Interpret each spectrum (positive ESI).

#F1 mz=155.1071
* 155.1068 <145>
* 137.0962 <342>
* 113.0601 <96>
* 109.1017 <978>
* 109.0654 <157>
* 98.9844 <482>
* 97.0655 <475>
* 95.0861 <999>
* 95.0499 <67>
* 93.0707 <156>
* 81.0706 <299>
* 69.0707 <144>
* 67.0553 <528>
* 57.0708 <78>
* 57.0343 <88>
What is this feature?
Likely formula C9H14O2 ([M+H]+, ion C9H15O2+). Retention 19.9 min.

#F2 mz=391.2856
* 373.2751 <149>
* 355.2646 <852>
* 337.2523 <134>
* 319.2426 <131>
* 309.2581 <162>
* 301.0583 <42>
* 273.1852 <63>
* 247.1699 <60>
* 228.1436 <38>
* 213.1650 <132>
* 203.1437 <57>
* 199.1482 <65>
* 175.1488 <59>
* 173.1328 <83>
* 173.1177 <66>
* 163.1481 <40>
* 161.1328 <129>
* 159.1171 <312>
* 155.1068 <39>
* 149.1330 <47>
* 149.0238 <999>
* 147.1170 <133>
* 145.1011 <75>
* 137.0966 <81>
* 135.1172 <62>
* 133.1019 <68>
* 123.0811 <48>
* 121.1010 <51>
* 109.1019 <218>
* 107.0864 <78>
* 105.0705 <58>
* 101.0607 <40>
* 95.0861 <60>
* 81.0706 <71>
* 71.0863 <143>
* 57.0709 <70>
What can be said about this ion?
Ion formula C24H39O4+; adduct and structure open. Retention 19.8 min.

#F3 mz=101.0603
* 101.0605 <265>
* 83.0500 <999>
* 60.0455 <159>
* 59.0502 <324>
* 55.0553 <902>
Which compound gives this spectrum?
Likely formula C5H8O2 ([M+H]+, ion C5H9O2+). Class: Lactones. Retention 19.7 min.
Possible structures for C5H8O2 [M+H]+ (probability): Gamma-Valerolactone, CC1CCC(=O)O1 (27%); 4-ethyloxetan-2-one, CCC1CC(=O)O1 (4%); 5-valerolactone, O=C1CCCCO1 (4%); pent-2-enoic acid, CCC=CC(=O)O (4%); none of these (61%)

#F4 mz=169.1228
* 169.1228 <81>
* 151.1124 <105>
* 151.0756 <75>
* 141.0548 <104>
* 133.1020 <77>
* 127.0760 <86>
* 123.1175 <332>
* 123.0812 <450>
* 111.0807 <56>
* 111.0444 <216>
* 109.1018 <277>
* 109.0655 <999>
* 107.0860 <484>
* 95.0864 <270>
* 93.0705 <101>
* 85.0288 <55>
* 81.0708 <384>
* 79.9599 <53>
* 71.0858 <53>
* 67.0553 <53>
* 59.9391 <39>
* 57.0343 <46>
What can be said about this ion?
Ion formula C10H17O2+; adduct and structure open. Retention 19.7 min.

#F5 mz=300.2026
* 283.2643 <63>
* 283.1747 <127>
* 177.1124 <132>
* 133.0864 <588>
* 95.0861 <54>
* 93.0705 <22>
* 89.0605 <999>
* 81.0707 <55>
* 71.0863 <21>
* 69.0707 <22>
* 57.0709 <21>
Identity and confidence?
Best structure, with high confidence: Hexaethylene glycol, OCCOCCOCCOCCOCCOCCO (C12H26O7, [M+NH4]+). Class: Organooxygen compounds. Retention 19.9 min.
Possible structures for C12H26O7 [M+NH4]+ (probability): Hexaethylene glycol, OCCOCCOCCOCCOCCOCCO (90%); none of these (10%)

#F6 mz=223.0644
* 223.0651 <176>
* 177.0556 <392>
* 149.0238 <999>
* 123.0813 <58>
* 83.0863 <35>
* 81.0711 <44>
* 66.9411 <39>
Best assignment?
Unknown. Retention 19.9 min.

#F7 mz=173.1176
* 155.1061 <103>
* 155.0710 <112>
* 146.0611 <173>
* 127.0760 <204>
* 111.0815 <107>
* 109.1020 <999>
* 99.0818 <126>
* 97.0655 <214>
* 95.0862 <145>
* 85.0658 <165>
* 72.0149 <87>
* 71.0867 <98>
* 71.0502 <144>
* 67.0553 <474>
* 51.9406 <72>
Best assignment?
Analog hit: FA 9:2 | [M+H]+ | delta +18.0106 | +H2O. That gives C9H17O3+. The link is tentative. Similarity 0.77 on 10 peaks. Retention 19.8 min.

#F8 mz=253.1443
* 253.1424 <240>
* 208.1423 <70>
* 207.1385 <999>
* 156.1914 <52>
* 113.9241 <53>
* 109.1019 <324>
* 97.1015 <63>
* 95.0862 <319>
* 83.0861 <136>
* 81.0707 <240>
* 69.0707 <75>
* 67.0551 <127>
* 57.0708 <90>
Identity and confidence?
Ion formula C14H21O4+; adduct and structure open. Retention 19.9 min.

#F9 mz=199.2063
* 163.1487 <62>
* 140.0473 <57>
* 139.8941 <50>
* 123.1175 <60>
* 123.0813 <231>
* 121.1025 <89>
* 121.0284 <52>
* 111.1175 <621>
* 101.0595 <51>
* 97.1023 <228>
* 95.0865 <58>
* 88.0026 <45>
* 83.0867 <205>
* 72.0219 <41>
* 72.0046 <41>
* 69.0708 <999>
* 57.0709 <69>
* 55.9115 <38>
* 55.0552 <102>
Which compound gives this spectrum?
Likely formula C13H26O ([M+H]+, ion C13H27O+). Retention 19.8 min.

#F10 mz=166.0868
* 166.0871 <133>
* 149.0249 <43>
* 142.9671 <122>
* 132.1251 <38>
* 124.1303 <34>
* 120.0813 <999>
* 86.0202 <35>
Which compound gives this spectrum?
Likely formula C9H11NO2 ([M+H]+, ion C9H12NO2+). Retention 19.7 min.
Possible structures for C9H11NO2 [M+H]+ (probability): Atrolactamide, CC(O)(C(N)=O)c1ccccc1 (14%); none of these (86%)

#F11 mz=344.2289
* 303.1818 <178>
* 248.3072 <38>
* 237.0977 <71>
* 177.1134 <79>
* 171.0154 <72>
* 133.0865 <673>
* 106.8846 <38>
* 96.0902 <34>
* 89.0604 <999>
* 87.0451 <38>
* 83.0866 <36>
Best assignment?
Best structure, with high confidence: heptaethylene glycol, OCCOCCOCCOCCOCCOCCOCCO (C14H30O8, [M+NH4]+). Class: Organooxygen compounds. Retention 19.8 min.
Possible structures for C14H30O8 [M+NH4]+ (probability): heptaethylene glycol, OCCOCCOCCOCCOCCOCCOCCO (92%); none of these (8%)

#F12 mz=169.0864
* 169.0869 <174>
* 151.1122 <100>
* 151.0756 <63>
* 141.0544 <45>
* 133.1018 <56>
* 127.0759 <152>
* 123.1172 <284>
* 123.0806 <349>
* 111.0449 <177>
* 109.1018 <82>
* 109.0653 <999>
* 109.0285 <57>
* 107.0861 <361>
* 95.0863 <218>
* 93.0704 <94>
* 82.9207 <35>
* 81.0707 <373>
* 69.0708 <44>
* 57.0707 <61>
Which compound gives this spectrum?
Likely formula C9H12O3 ([M+H]+, ion C9H13O3+). Retention 19.9 min.
Possible structures for C9H12O3 [M+H]+ (probability): 3-methyl-2-(3-oxobutyl)-2H-furan-5-one, CC(=O)CCC1OC(=O)C=C1C (21%); 3,5-dimethyl-5-(2-oxopropyl)furan-2-one, CC(=O)CC1(C)C=C(C)C(=O)O1 (10%); CC(=O)CCC1=C(C)COC1=O (in silico) (5%); none of these (64%)

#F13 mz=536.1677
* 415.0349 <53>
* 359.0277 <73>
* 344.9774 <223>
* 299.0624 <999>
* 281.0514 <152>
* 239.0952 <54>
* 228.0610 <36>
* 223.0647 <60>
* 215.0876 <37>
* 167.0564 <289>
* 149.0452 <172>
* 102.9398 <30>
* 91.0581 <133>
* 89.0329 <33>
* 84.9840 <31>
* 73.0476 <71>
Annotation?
Unknown. Retention 19.9 min.

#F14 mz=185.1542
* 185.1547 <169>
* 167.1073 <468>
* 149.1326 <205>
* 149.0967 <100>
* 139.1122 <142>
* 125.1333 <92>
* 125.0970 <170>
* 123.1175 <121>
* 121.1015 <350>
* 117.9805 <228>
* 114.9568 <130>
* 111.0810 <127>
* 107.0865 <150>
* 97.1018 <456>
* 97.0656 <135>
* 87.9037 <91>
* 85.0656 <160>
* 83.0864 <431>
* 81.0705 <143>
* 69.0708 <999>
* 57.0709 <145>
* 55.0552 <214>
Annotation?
Likely formula C11H20O2 ([M+H]+, ion C11H21O2+). Retention 19.8 min.
Possible structures for C11H20O2 [M+H]+ (probability): 3,7-dimethyloct-6-en-1-yl formate, CC(C)=CCCC(C)CCOC=O (21%); 6E-Nonenyl acetate, CCC=CCCCCCOC(C)=O (11%); [(Z)-dec-4-enyl] formate, CCCCCC=CCCCOC=O (6%); CCCCCCC1(C)CCC(=O)O1 (5%); delta-Undecalactone, CCCCCCC1CCCC(=O)O1 (5%); none of these (52%)

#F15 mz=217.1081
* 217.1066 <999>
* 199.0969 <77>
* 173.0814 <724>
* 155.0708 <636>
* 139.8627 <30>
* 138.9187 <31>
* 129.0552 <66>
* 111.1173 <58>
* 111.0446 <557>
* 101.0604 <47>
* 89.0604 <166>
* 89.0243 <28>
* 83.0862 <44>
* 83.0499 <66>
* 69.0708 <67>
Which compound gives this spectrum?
Not annotated. Retention 19.8 min.

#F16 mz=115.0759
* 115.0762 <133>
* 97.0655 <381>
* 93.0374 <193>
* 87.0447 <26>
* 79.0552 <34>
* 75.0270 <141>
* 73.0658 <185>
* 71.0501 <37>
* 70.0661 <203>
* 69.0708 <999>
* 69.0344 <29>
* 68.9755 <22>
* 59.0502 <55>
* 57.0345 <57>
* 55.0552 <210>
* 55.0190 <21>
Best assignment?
Level 4: C6H10O2 | [M+H]+. Retention 19.8 min.

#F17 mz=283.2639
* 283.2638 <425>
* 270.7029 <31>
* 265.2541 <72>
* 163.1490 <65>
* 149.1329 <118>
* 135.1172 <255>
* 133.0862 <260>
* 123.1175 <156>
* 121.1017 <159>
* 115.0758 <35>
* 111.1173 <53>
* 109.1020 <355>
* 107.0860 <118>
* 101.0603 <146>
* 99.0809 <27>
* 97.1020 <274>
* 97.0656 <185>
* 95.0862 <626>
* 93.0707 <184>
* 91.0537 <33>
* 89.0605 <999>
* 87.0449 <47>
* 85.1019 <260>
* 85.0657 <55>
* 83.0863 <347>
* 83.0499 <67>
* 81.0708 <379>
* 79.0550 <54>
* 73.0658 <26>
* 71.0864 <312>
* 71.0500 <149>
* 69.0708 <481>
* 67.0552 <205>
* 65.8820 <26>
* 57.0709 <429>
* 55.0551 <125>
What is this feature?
Likely formula C18H34O2 ([M+H]+, ion C18H35O2+). Retention 19.9 min.

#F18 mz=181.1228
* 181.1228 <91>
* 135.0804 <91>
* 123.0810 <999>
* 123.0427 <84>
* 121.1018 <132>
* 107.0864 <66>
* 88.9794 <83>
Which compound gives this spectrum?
Likely formula C11H16O2 ([M+H]+, ion C11H17O2+). Retention 19.8 min.
Possible structures for C11H16O2 [M+H]+ (probability): 3,4,4-trimethyl-5-(2-oxopropyl)cyclopent-2-en-1-one, CC(=O)CC1C(=O)C=C(C)C1(C)C (7%); 3-methyl-2-(3-oxobutyl)cyclohex-2-en-1-one, CC(=O)CCC1=C(C)CCCC1=O (6%); none of these (87%)

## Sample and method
Source given for the study: C57BL/6
Instrument: Q-Exactive
Study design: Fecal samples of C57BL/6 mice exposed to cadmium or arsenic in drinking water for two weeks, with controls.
Sample: method: nanoLC Q-Exactive positive DDA
Project: Fecal samples of mice exposed to heavy metals
MassIVE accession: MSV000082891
